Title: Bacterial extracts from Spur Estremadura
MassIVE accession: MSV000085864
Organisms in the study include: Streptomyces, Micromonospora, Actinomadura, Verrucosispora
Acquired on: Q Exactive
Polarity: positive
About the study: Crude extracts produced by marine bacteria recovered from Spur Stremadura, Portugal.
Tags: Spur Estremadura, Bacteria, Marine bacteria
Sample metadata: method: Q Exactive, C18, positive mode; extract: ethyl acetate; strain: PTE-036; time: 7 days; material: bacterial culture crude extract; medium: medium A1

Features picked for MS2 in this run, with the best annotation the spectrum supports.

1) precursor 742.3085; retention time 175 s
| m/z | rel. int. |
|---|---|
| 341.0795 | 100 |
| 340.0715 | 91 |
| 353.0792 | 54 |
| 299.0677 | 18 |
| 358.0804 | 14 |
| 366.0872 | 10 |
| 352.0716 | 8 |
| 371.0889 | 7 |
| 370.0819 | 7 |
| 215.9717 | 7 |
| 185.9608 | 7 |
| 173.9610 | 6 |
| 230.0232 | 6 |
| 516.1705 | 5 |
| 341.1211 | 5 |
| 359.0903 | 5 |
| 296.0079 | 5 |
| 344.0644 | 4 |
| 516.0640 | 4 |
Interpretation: No confident match or formula.

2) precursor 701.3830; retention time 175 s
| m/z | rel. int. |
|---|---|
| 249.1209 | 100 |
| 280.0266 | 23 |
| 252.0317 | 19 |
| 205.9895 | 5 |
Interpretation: Unassigned.

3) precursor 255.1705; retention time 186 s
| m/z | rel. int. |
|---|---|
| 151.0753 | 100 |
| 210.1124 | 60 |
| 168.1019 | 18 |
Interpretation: Likely formula C13H19NO3 ([M+NH4]+, ion C13H23N2O3+).
Peak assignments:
210.1124 C11H16NO3+
168.1019 C9H14NO2+
151.0753 C9H11O2+
Structure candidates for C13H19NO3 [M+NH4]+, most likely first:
CCCC(=O)NCCc1ccc(O)c(OC)c1 (in silico): 0.15
COc1cc(CCNC(=O)C(C)C)ccc1O (in silico): 0.06
something else: 0.79

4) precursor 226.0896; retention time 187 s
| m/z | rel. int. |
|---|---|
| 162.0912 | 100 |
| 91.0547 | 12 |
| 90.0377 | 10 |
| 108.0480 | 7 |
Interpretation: Likely formula C11H15NO2S ([M+H]+, ion C11H16NO2S+). Likely class: Benzene and substituted derivatives.
Peak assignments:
162.0912 C10H12NO+
108.0480 C3H10NOS+
91.0547 C7H7+
90.0377 C3H8NS+
Structure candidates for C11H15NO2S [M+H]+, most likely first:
CS(=O)CCNC(=O)Cc1ccccc1 (in silico): 0.20
something else: 0.80

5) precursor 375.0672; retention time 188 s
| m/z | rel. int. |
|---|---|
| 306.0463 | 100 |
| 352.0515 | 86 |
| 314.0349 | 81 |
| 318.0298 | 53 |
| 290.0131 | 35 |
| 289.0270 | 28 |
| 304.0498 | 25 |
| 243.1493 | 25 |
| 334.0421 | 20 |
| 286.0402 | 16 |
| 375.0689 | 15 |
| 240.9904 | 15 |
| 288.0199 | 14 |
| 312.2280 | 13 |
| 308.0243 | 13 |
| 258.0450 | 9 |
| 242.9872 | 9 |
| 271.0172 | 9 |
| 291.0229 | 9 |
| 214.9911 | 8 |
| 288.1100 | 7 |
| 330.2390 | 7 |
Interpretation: Unassigned.

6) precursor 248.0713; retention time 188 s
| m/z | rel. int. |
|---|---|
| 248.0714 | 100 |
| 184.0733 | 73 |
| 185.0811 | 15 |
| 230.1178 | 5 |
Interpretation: No annotation.

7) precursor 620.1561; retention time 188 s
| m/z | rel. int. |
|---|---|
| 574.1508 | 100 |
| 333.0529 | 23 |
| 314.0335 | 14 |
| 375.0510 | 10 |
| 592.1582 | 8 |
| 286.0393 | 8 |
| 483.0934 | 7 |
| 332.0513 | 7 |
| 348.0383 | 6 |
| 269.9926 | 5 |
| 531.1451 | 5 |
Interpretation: Unknown.

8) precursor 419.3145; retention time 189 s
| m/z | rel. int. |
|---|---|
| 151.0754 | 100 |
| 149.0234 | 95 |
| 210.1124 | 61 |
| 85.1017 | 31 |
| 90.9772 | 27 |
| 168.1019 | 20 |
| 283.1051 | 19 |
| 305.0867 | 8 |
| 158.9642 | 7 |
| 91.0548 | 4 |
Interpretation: Likely formula C26H42O4 ([M+H]+, ion C26H43O4+). Likely class: Benzene and substituted derivatives.
Peak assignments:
151.0754 C9H11O2+
149.0234 C8H5O3+
91.0548 C7H7+
85.1017 C6H13+
Structure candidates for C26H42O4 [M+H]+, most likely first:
Diisononyl phthalate, CC(C)CCCCCCOC(=O)c1ccccc1C(=O)OCCCCCCC(C)C: 0.17
Bis(3,5,5-trimethylhexyl) phthalate, CC(CCOC(=O)c1ccccc1C(=O)OCCC(C)CC(C)(C)C)CC(C)(C)C: 0.06
Dinonyl phthalate, CCCCCCCCCOC(=O)c1ccccc1C(=O)OCCCCCCCCC: 0.05
something else: 0.72
